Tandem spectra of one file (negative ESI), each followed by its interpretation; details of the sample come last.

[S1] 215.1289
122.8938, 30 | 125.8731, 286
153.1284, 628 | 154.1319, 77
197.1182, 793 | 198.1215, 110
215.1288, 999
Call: Ion C11H19O4-, likely [M-H]- of C11H20O4; structure open. Class: Fatty Acyls. (p = 1.00).
Assigned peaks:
- 215.1288 C11H19O4- (precursor)
- 197.1182 C11H17O3- loss of H2O
- 153.1284 C10H17O- loss of CH2O3
Ranked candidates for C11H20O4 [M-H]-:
- Undecanedioic acid, O=C(O)CCCCCCCCCC(=O)O, p=30%
- none of these, p=70%

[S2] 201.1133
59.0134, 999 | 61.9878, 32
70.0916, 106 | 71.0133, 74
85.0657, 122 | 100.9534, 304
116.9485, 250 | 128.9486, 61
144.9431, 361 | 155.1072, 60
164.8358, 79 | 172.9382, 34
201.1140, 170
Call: Ion formula C10H17O4-; adduct and structure open. (p = 0.94).
Assigned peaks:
- 201.1140 C10H17O4- (precursor)
- 155.1072 C9H15O2- loss of CH2O2
- 85.0657 C5H9O-
- 71.0133 C3H3O2-
- 59.0134 C2H3O2-

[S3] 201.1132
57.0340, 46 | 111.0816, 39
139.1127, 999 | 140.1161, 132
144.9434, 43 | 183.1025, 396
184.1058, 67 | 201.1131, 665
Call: Ion formula C10H17O4-; adduct and structure open. (p = 1.00).
Assigned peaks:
- 201.1131 C10H17O4- (precursor)
- 183.1025 C10H15O3- loss of H2O
- 139.1127 C9H15O- loss of CH2O3
- 57.0340 C3H5O-

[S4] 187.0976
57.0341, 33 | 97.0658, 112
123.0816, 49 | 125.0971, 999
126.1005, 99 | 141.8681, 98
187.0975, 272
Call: Ion C9H15O4-, likely [M-H]- of C9H16O4; structure open. (p = 0.90).
Assigned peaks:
- 187.0975 C9H15O4- (precursor)
- 125.0971 C8H13O- loss of CH2O3
- 123.0816 C8H11O- loss of CH2O2 + H2O
- 97.0658 C6H9O- loss of C3H6O3
Ranked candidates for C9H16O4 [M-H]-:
- Azelaic acid, O=C(O)CCCCCCCC(=O)O, p=30%
- none of these, p=70%

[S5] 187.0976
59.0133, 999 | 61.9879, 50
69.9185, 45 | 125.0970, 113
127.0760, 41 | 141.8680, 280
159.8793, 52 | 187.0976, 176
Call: Ion C9H15O4-, likely [M-H]- of C9H16O4; structure open. (p = 0.96).
Assigned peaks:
- 187.0976 C9H15O4- (precursor)
- 127.0760 C7H11O2- loss of C2H4O2
- 125.0970 C8H13O- loss of CH2O3
- 59.0133 C2H3O2-
